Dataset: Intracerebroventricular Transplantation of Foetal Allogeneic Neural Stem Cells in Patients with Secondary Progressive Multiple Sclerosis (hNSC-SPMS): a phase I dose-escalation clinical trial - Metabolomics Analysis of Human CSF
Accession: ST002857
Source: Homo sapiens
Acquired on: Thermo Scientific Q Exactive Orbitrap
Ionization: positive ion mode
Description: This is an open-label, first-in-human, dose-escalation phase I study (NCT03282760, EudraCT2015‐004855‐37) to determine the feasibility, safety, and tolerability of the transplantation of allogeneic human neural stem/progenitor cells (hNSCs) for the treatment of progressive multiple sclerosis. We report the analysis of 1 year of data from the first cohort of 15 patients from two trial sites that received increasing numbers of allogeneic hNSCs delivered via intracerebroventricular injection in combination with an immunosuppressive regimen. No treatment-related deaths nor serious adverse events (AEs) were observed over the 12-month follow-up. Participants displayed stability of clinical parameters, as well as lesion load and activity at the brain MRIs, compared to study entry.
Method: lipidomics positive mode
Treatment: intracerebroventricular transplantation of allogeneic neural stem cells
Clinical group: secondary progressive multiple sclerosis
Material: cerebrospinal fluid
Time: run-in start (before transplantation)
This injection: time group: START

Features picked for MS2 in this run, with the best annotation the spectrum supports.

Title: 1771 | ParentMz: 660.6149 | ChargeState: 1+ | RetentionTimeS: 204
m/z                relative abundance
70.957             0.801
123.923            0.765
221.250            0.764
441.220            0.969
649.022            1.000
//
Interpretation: Unassigned.

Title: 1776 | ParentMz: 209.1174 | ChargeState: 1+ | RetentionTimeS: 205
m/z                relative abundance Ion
107.049            0.093              C7H7O+
135.081            1.000              C9H11O+
149.024            0.355
149.044            0.033
167.056            0.277
209.118            0.199              C12H17O3+ precursor
//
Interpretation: Ion formula C12H17O3+; adduct and structure open. May be an in-source fragment. Estimated probability 0.99.

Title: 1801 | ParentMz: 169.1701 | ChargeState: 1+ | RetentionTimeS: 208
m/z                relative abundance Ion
71.086             0.062              C5H11+
72.082             0.087              C4H10N+
86.097             0.301              C5H12N+
100.113            0.084              C6H14N+
169.170            1.000              C10H21N2+ precursor
//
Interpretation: Ion formula C10H21N2+; adduct and structure open. Estimated probability 0.99.

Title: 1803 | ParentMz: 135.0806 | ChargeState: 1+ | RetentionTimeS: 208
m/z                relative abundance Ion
65.920             0.060
93.037             0.177
95.049             0.086              C6H7O+
107.050            0.637              C7H7O+
135.080            1.000              C9H11O+ precursor
//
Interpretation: Ion formula C9H11O+; adduct and structure open. Estimated probability 1.00.
Candidates, with the chance of each: 0.15 1-phenoxypropan-2-ol, CC(O)COc1ccccc1 as [M+H-H2O]+; 0.05 anol, CC=Cc1ccc(O)cc1 as [M+H]+; 0.80 not listed

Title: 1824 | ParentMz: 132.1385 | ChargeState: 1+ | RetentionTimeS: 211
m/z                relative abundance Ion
58.066             0.060              C3H8N+
72.082             0.187              C4H10N+
86.097             0.812              C5H12N+
90.092             0.290              C4H12NO+
100.113            0.053              C6H14N+
114.128            0.058              C7H16N+
115.136            0.090
132.138            1.000              C7H18NO+ precursor
//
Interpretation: Ion formula C7H18NO+; adduct and structure open. Likely class: Organonitrogen compounds. Estimated probability 1.00.

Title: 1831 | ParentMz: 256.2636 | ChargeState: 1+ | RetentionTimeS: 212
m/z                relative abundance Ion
57.071             0.041              C4H9+
61.966             0.028
76.930             0.035
83.067             0.033
88.076             0.055              C4H10NO+
102.092            0.046              C5H12NO+
256.263            1.000              C16H34NO+ precursor
//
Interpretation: Ion formula C16H34NO+; adduct and structure open. Estimated probability 0.99.
Candidates for C16H33NO [M+H]+, with the chance of each: 0.28 4-Dodecylmorpholine, CCCCCCCCCCCCN1CCOCC1; 0.10 Palmitamide, CCCCCCCCCCCCCCCC(N)=O; 0.62 not listed

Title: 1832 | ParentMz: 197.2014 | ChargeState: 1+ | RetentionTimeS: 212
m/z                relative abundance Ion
57.071             0.017              C4H9+
71.086             0.185              C5H11+
83.086             0.028              C6H11+
98.097             0.120              C6H12N+
100.112            0.176              C6H14N+
127.124            0.074              C7H15N2+
197.201            1.000              C12H25N2+ precursor
//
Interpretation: Ion formula C12H25N2+; adduct and structure open. Estimated probability 0.99.

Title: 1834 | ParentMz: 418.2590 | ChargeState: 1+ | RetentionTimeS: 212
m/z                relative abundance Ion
103.993            0.084
117.055            0.252              C5H9O3+
135.081            0.564              C9H11O+
160.161            0.088
173.096            0.122              C12H13O+
191.107            1.000              C12H15O2+
209.117            0.412              C12H17O3+
222.235            0.107
228.218            0.106
333.923            0.103
//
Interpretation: Likely formula C24H32O5 ([M+NH4]+, ion C24H36NO5+). Likely class: Benzene and substituted derivatives. Estimated probability 0.97.
Candidates for C24H32O5 [M+NH4]+, with the chance of each: 0.27 CCCOCC(O)COc1ccc(C(C)(C)c2ccc(OCC3CO3)cc2)cc1; 0.16 CC(C)OCC(O)COc1ccc(C(C)(C)c2ccc(OCC3CO3)cc2)cc1 (in silico); 0.57 not listed

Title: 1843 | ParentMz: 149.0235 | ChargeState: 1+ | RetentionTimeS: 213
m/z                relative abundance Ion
53.000             0.015
65.039             0.039              C5H5+
74.874             0.018
75.881             0.015
83.041             0.021
105.034            0.020              C7H5O+
121.029            0.181              C7H5O2+
149.023            1.000              C8H5O3+ precursor
//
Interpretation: Ion formula C8H5O3+; adduct and structure open. Estimated probability 1.00.

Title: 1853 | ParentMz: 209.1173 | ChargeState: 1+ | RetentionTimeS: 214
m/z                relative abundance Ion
107.050            0.076              C7H7O+
135.081            1.000              C9H11O+
149.023            0.301
167.055            0.187
209.117            0.201              C12H17O3+ precursor
//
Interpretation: Ion formula C12H17O3+; adduct and structure open. May be an in-source fragment. Estimated probability 0.99.

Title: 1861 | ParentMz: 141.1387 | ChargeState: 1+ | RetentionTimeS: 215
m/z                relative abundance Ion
56.050             0.108              C3H6N+
58.066             0.367              C3H8N+
84.082             0.100              C5H10N+
141.139            1.000              C8H17N2+ precursor
//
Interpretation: Ion formula C8H17N2+; adduct and structure open. Estimated probability 1.00.

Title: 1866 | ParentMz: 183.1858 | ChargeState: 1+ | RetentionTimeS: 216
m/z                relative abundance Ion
57.071             0.073              C4H9+
71.086             0.154              C5H11+
84.081             0.047              C5H10N+
86.097             0.136              C5H12N+
100.113            0.199              C6H14N+
142.035            0.031
160.046            0.073
167.113            0.022
178.056            0.049
183.186            1.000              C11H23N2+ precursor
//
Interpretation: Ion formula C11H23N2+; adduct and structure open. Estimated probability 0.99.

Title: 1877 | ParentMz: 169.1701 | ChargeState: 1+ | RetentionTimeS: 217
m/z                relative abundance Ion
57.071             0.042              C4H9+
71.086             0.104              C5H11+
72.082             0.073              C4H10N+
86.097             0.263              C5H12N+
100.113            0.101              C6H14N+
169.170            1.000              C10H21N2+ precursor
//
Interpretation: Ion formula C10H21N2+; adduct and structure open. Estimated probability 0.99.

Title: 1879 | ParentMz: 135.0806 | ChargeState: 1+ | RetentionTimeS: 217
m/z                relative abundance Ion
55.910             0.058
93.038             0.133
95.050             0.095              C6H7O+
107.050            0.833              C7H7O+
135.081            1.000              C9H11O+ precursor
//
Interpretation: Ion formula C9H11O+; adduct and structure open. Estimated probability 1.00.
Candidates, with the chance of each: 0.15 1-phenoxypropan-2-ol, CC(O)COc1ccccc1 as [M+H-H2O]+; 0.05 anol, CC=Cc1ccc(O)cc1 as [M+H]+; 0.80 not listed

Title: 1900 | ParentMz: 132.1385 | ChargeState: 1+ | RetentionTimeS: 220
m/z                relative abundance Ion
58.066             0.055              C3H8N+
72.082             0.223              C4H10N+
86.097             0.911              C5H12N+
90.092             0.320              C4H12NO+
100.113            0.066              C6H14N+
114.128            0.055              C7H16N+
115.136            0.079
132.138            1.000              C7H18NO+ precursor
//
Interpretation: Ion formula C7H18NO+; adduct and structure open. Likely class: Organonitrogen compounds. Estimated probability 1.00.

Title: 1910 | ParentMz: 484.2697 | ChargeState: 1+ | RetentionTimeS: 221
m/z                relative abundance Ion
91.055             0.154              C7H7+
135.081            0.590              C9H11O+
209.117            1.000              C12H17O3+
233.845            0.060
277.702            0.076
326.225            0.071
//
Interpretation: Likely formula C28H34O6 ([M+NH4]+, ion C28H38NO6+). Likely class: Benzene and substituted derivatives. Estimated probability 0.98.
Candidates for C28H34O6 [M+NH4]+, with the chance of each: 0.22 CC(C)(c1ccc(OCC(O)CO)cc1)c1ccc(OCC(O)COCc2ccccc2)cc1 (in silico); 0.78 not listed

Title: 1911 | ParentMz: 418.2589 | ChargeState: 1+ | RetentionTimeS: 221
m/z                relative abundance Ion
62.039             0.092
117.055            0.212              C5H9O3+
119.068            0.100
135.081            0.566              C9H11O+
191.107            1.000              C12H15O2+
209.118            0.496              C12H17O3+
332.087            0.099
365.393            0.105
//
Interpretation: Likely formula C24H32O5 ([M+NH4]+, ion C24H36NO5+). Likely class: Benzene and substituted derivatives. Estimated probability 0.97.
Candidates for C24H32O5 [M+NH4]+, with the chance of each: 0.27 CCCOCC(O)COc1ccc(C(C)(C)c2ccc(OCC3CO3)cc2)cc1; 0.16 CC(C)OCC(O)COc1ccc(C(C)(C)c2ccc(OCC3CO3)cc2)cc1 (in silico); 0.57 not listed

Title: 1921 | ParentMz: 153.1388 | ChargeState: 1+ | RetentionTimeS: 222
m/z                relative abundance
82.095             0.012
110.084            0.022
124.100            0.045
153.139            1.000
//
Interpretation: Ion formula C9H17N2+; adduct and structure open. Estimated probability 0.98.

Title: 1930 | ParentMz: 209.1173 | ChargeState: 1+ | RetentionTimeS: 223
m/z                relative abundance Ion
107.050            0.075              C7H7O+
135.080            1.000              C9H11O+
149.023            0.261
167.055            0.108
209.117            0.177              C12H17O3+ precursor
//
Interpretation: Ion formula C12H17O3+; adduct and structure open. May be an in-source fragment. Estimated probability 0.99.

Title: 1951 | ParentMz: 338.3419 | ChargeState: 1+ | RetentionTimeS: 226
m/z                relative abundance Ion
57.071             0.382              C4H9+
69.071             0.426              C5H9+
71.086             0.368              C5H11+
83.086             0.902              C6H11+
95.086             0.433              C7H11+
97.102             0.704              C7H13+
114.092            0.346              C6H12NO+
123.117            0.331              C9H15+
299.062            0.458
338.341            1.000              C22H44NO+ precursor
//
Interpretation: [M+H]+ of FA 22:1 amide, C22H43NO. Estimated probability 0.90.

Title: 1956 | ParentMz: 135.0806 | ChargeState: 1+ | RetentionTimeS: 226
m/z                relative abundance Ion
93.038             0.132
95.050             0.143              C6H7O+
107.050            0.699              C7H7O+
135.080            1.000              C9H11O+ precursor
//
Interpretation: Ion formula C9H11O+; adduct and structure open. Estimated probability 1.00.
Candidates, with the chance of each: 0.15 1-phenoxypropan-2-ol, CC(O)COc1ccccc1 as [M+H-H2O]+; 0.05 anol, CC=Cc1ccc(O)cc1 as [M+H]+; 0.80 not listed

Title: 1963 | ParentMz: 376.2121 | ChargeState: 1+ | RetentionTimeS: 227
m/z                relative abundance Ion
55.931             0.032
107.050            0.047
135.081            0.638              C9H11O+
161.096            0.077              C11H13O+
173.096            0.044              C12H13O+
191.107            1.000              C12H15O2+ (*C(C)(C)c1ccc(OCC2CO2)cc1)
209.117            0.575              C12H17O3+ (*C(C)(C)c1ccc(OCC(O)CO)cc1)
//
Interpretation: [M+NH4]+, C21H26O5, CC(C)(c1ccc(OCC(O)CO)cc1)c1ccc(OCC2CO2)cc1, Bisphenol A (2,3-dihydroxypropyl) glycidyl ether [level 2]

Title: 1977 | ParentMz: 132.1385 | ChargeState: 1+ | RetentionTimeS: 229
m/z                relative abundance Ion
72.082             0.215              C4H10N+
86.097             0.870              C5H12N+
90.092             0.291              C4H12NO+
100.113            0.047              C6H14N+
114.128            0.059              C7H16N+
115.136            0.080
132.138            1.000              C7H18NO+ precursor
//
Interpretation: Ion formula C7H18NO+; adduct and structure open. Likely class: Organonitrogen compounds. Estimated probability 1.00.

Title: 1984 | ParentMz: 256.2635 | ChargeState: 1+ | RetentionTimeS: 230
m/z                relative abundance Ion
50.013             0.023
57.071             0.034              C4H9+
88.076             0.125              C4H10NO+
102.092            0.059              C5H12NO+
194.008            0.029
256.263            1.000              C16H34NO+ precursor
//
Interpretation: Ion formula C16H34NO+; adduct and structure open. Estimated probability 1.00.

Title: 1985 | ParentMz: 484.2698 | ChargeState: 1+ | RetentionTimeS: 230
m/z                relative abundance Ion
91.055             0.170              C7H7+
105.849            0.051
135.080            0.522              C9H11O+
205.997            0.050
209.117            1.000              C12H17O3+
//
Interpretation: Likely formula C28H34O6 ([M+NH4]+, ion C28H38NO6+). Likely class: Benzene and substituted derivatives. Estimated probability 0.99.
Candidates for C28H34O6 [M+NH4]+, with the chance of each: 0.22 CC(C)(c1ccc(OCC(O)CO)cc1)c1ccc(OCC(O)COCc2ccccc2)cc1 (in silico); 0.78 not listed

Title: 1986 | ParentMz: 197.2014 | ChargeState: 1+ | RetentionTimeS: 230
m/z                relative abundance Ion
71.086             0.161              C5H11+
83.087             0.016              C6H11+
98.097             0.081              C6H12N+
100.113            0.197              C6H14N+
127.123            0.048              C7H15N2+
141.972            0.015
197.201            1.000              C12H25N2+ precursor
//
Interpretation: Ion formula C12H25N2+; adduct and structure open. Estimated probability 0.99.

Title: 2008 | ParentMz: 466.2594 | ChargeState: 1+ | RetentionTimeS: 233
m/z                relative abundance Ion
90.078             0.126
91.055             0.203              C7H7+
135.081            0.303              C9H11O+
191.107            1.000              C12H15O2+
209.118            0.365              C12H17O3+
228.856            0.158
278.030            0.167
//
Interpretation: Likely formula C28H32O5 ([M+NH4]+, ion C28H36NO5+). Likely class: Benzene and substituted derivatives. Estimated probability 0.91.
Candidates for C28H32O5 [M+NH4]+, with the chance of each: 0.19 CC(C)(c1ccc(OCC(O)COCc2ccccc2)cc1)c1ccc(OCC2CO2)cc1 (in silico); 0.81 not listed

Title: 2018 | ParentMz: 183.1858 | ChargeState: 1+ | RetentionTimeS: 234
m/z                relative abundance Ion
55.008             0.019
57.071             0.058              C4H9+
71.086             0.143              C5H11+
84.081             0.053              C5H10N+
86.097             0.149              C5H12N+
100.113            0.135              C6H14N+
140.183            0.020
160.046            0.044
178.056            0.031
183.186            1.000              C11H23N2+ precursor
//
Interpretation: Ion formula C11H23N2+; adduct and structure open. Estimated probability 0.99.

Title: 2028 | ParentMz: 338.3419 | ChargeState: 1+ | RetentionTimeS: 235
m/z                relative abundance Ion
57.071             0.593              C4H9+
69.071             0.617              C5H9+
71.086             0.495              C5H11+
83.086             0.840              C6H11+
95.086             0.409              C7H11+
97.102             1.000              C7H13+
111.117            0.694              C8H15+
299.061            0.644
321.317            0.571              C22H41O+
338.341            0.877              C22H44NO+ precursor
//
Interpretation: [M+H]+ of FA 22:1 amide, C22H43NO. Estimated probability 0.91.

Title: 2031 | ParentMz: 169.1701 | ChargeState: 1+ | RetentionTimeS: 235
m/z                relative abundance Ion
59.947             0.036
71.086             0.114              C5H11+
72.082             0.096              C4H10N+
84.081             0.039              C5H10N+
86.097             0.336              C5H12N+
93.067             0.035
100.113            0.103              C6H14N+
109.104            0.034
125.142            0.033
169.170            1.000              C10H21N2+ precursor
//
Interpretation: Ion formula C10H21N2+; adduct and structure open. Estimated probability 0.99.

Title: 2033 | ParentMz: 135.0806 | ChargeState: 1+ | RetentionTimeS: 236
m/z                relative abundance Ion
82.116             0.061
93.038             0.136
95.050             0.099              C6H7O+
107.050            0.816              C7H7O+
135.081            1.000              C9H11O+ precursor
//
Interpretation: Ion formula C9H11O+; adduct and structure open. Estimated probability 1.00.
Candidates, with the chance of each: 0.15 1-phenoxypropan-2-ol, CC(O)COc1ccccc1 as [M+H-H2O]+; 0.05 anol, CC=Cc1ccc(O)cc1 as [M+H]+; 0.80 not listed

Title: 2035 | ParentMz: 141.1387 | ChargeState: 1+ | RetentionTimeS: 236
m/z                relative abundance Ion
56.050             0.088              C3H6N+
58.066             0.453              C3H8N+
72.081             0.067              C4H10N+
84.081             0.088              C5H10N+
117.971            0.071
141.139            1.000              C8H17N2+ precursor
//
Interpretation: Ion formula C8H17N2+; adduct and structure open. Estimated probability 1.00.

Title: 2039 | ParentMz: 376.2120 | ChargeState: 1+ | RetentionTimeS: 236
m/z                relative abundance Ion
107.049            0.063
135.080            0.667              C9H11O+
161.096            0.195              C11H13O+
173.096            0.106              C12H13O+
191.107            1.000              C12H15O2+ (*C(C)(C)c1ccc(OCC2CO2)cc1)
209.117            0.692              C12H17O3+ (*C(C)(C)c1ccc(OCC(O)CO)cc1)
//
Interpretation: Putatively Bisphenol A (2,3-dihydroxypropyl) glycidyl ether (C21H26O5, [M+NH4]+): CC(C)(c1ccc(OCC(O)CO)cc1)c1ccc(OCC2CO2)cc1

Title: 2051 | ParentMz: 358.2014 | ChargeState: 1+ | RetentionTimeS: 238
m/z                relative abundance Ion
135.081            0.101              C9H11O+
161.096            0.149              C11H13O+
175.018            0.042
183.021            0.041
185.081            0.041              C9H13O4+
191.107            1.000              C12H15O2+
300.063            0.066
311.896            0.050
//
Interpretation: Ion formula C21H28NO4+; adduct and structure open. Likely class: Benzene and substituted derivatives. Estimated probability 1.00.

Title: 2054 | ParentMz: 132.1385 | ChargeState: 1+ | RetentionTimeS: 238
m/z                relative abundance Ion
58.066             0.055              C3H8N+
72.082             0.161              C4H10N+
86.097             0.913              C5H12N+
90.092             0.362              C4H12NO+
100.113            0.031
114.128            0.067              C7H16N+
115.136            0.044
132.138            1.000              C7H18NO+ precursor
//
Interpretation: Ion formula C7H18NO+; adduct and structure open. Likely class: Organonitrogen compounds. Estimated probability 1.00.

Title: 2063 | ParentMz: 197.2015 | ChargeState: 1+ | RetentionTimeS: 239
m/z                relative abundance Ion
71.086             0.182              C5H11+
83.086             0.019              C6H11+
98.097             0.108              C6H12N+
100.113            0.211              C6H14N+
117.154            0.015
127.123            0.064              C7H15N2+
140.957            0.018
197.201            1.000              C12H25N2+ precursor
//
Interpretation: Ion formula C12H25N2+; adduct and structure open. Estimated probability 0.99.

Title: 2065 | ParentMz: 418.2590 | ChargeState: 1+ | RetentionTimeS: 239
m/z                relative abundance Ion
93.130             0.072
117.055            0.223              C5H9O3+
120.100            0.074
120.919            0.088
126.960            0.080
135.080            0.434              C9H11O+
178.115            0.085
191.107            1.000              C12H15O2+
209.117            0.446
251.115            0.083
//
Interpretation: Ion formula C24H36NO5+; adduct and structure open. Another ion of the same compound would help confirm this. Estimated probability 0.93.

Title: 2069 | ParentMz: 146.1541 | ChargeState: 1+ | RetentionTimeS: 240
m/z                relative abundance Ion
58.066             0.136              C3H8N+
86.097             0.395              C5H12N+
100.112            0.259              C6H14N+
104.108            0.243              C5H14NO+
146.154            1.000              C8H20NO+ precursor
//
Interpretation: Likely formula C8H19NO ([M+H]+, ion C8H20NO+). Likely class: Organonitrogen compounds. Estimated probability 0.90.
Candidates for C8H19NO [M+H]+, with the chance of each: 0.31 N-ethyl-N-propylpropan-1-amine oxide, CCC[N+]([O-])(CC)CCC; 0.06 CCCC[N+](C)([O-])CCC (in silico); 0.63 not listed
